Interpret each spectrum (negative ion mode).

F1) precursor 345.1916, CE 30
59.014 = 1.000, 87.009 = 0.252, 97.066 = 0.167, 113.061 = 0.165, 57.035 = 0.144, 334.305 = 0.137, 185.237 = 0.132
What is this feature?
The ion is C17H29O7-. Estimated probability 0.98. tR 424 s.
Peak assignments: 57.035 C3H5O-; 59.014 C2H3O2-; 87.009 C3H3O3-; 97.066 C6H9O-; 113.061 C6H9O2-

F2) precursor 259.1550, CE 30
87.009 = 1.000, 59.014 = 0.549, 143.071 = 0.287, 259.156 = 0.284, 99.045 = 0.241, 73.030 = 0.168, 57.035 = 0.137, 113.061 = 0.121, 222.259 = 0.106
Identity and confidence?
The ion is C13H23O5-. Estimated probability 1.00. tR 424 s.
Peak assignments: 57.035 C3H5O-; 59.014 C2H3O2-; 73.030 C3H5O2-; 87.009 C3H3O3-; 99.045 C5H7O2-; 113.061 C6H9O2-; 143.071 C7H11O3-; 259.156 C13H23O5- precursor

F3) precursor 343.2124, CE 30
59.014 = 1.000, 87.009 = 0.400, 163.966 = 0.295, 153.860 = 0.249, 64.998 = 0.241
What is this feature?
The ion is C18H31O6-. Estimated probability 0.91. tR 424 s.
Peak assignments: 59.014 C2H3O2-; 87.009 C3H3O3-

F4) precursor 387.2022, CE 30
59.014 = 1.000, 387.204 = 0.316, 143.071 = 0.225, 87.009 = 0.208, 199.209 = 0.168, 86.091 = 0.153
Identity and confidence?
Ion formula probably C19H31O8-. Estimated probability 0.88. tR 424 s.
Peak assignments: 59.014 C2H3O2-; 87.009 C3H3O3-; 143.071 C7H11O3-; 387.204 C19H31O8- precursor

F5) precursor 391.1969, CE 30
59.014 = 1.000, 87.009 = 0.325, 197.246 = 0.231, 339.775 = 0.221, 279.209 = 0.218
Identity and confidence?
The ion is C18H31O9-. Estimated probability 0.91. tR 426 s.
Peak assignments: 59.014 C2H3O2-; 87.009 C3H3O3-

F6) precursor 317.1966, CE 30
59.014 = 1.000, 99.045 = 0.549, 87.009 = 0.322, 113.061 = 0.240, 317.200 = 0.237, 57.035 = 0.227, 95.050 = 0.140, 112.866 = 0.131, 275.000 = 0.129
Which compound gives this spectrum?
The ion is C16H29O6-. Estimated probability 0.98. tR 423 s.
Peak assignments: 57.035 C3H5O-; 59.014 C2H3O2-; 87.009 C3H3O3-; 95.050 C6H7O-; 99.045 C5H7O2-; 113.061 C6H9O2-; 317.200 C16H29O6- precursor

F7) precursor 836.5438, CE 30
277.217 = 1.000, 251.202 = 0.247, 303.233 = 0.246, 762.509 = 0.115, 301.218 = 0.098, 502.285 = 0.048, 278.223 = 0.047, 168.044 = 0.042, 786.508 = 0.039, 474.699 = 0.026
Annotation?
Lipid: PC 18:3_18:3 (C44H76NO8P, [M+CH3COO]-). Chain lengths come from the fragments; sn-positions and double-bond positions are open. tR 425 s.
Peak assignments: 168.044 C4H11NO4P-; 251.202 C16H27O2-; 277.217 C18H29O2-; 303.233 C20H31O2-; 762.509 C43H73NO8P- (loss of C3H6O2)

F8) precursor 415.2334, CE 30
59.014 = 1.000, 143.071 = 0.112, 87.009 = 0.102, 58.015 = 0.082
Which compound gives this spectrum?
The ion is C21H35O8-. Estimated probability 0.98. tR 425 s.
Peak assignments: 59.014 C2H3O2-; 87.009 C3H3O3-; 143.071 C7H11O3-

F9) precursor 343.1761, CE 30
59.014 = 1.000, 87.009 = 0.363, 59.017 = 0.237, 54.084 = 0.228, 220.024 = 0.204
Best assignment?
The ion is C17H27O7-. Estimated probability 0.93. tR 425 s.
Peak assignments: 59.014 C2H3O2-; 87.009 C3H3O3-

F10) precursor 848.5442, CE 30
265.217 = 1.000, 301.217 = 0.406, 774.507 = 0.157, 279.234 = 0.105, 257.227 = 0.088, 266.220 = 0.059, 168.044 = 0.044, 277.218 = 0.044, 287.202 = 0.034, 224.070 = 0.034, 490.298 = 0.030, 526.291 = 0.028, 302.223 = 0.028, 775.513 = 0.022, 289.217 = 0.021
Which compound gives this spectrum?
Lipid: PC 17:2_20:5 (C45H76NO8P, [M+CH3COO]-). tR 427 s.
Peak assignments: 168.044 C4H11NO4P-; 257.227 C19H29-; 265.217 C17H29O2-; 277.218 C18H29O2-; 279.234 C18H31O2-; 301.217 C20H29O2-; 774.507 C44H73NO8P- (loss of C3H6O2)

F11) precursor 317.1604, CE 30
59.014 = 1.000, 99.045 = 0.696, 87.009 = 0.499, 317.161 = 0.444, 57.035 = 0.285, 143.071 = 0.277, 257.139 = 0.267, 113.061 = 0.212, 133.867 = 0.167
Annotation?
The ion is C15H25O7-. Estimated probability 0.92. tR 425 s.
Peak assignments: 57.035 C3H5O-; 59.014 C2H3O2-; 87.009 C3H3O3-; 99.045 C5H7O2-; 113.061 C6H9O2-; 143.071 C7H11O3-; 257.139 C13H21O5- (loss of C2H4O2); 317.161 C15H25O7- precursor

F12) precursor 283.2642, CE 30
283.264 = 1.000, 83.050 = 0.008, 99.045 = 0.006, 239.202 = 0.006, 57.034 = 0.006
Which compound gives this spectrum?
The ion is C18H35O2-. Likely class: Fatty Acyls. May be an in-source fragment. Estimated probability 1.00. tR 425 s.
Peak assignments: 57.034 C3H5O-; 83.050 C5H7O-; 99.045 C5H7O2-; 239.202 C15H27O2- (loss of C3H8); 283.264 C18H35O2- precursor

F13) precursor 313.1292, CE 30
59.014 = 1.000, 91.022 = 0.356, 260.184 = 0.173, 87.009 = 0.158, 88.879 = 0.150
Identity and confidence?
The ion is C15H21O7-. Another ion of the same compound would help confirm this. Estimated probability 0.93. tR 425 s.
Peak assignments: 59.014 C2H3O2-; 87.009 C3H3O3-

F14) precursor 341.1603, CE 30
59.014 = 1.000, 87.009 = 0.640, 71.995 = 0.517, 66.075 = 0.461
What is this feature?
The ion is C17H25O7-. Estimated probability 0.93. tR 424 s.
Peak assignments: 59.014 C2H3O2-; 87.009 C3H3O3-

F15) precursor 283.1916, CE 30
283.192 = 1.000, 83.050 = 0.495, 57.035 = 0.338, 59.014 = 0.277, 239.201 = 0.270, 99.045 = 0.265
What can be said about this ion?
The ion is C16H27O4-. Estimated probability 0.94. tR 424 s.
Peak assignments: 57.035 C3H5O-; 59.014 C2H3O2-; 83.050 C5H7O-; 99.045 C5H7O2-; 239.201 C15H27O2- (loss of CO2); 283.192 C16H27O4- precursor

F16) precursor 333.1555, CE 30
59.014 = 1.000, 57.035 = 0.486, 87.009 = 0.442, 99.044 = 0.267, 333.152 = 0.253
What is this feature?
The ion is C15H25O8-. Estimated probability 0.96. tR 425 s.
Peak assignments: 57.035 C3H5O-; 59.014 C2H3O2-; 87.009 C3H3O3-; 333.152 C15H25O8- precursor

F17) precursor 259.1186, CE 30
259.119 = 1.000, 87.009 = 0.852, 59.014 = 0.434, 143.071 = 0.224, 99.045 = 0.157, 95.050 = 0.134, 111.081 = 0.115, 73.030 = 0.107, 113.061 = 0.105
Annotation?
The ion is C12H19O6-. Estimated probability 1.00. tR 425 s.
Peak assignments: 59.014 C2H3O2-; 73.030 C3H5O2-; 87.009 C3H3O3-; 95.050 C6H7O-; 99.045 C5H7O2-; 111.081 C7H11O-; 113.061 C6H9O2-; 143.071 C7H11O3-; 259.119 C12H19O6- precursor

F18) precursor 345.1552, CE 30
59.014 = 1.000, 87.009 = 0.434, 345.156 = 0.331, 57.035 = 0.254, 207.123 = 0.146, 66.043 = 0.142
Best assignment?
The ion is C16H25O8-. Estimated probability 0.93. tR 425 s.
Peak assignments: 57.035 C3H5O-; 59.014 C2H3O2-; 87.009 C3H3O3-; 207.123 C9H19O5-; 345.156 C16H25O8- precursor

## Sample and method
MS platform: Thermo Orbitrap ID-X Tribrid
Preparation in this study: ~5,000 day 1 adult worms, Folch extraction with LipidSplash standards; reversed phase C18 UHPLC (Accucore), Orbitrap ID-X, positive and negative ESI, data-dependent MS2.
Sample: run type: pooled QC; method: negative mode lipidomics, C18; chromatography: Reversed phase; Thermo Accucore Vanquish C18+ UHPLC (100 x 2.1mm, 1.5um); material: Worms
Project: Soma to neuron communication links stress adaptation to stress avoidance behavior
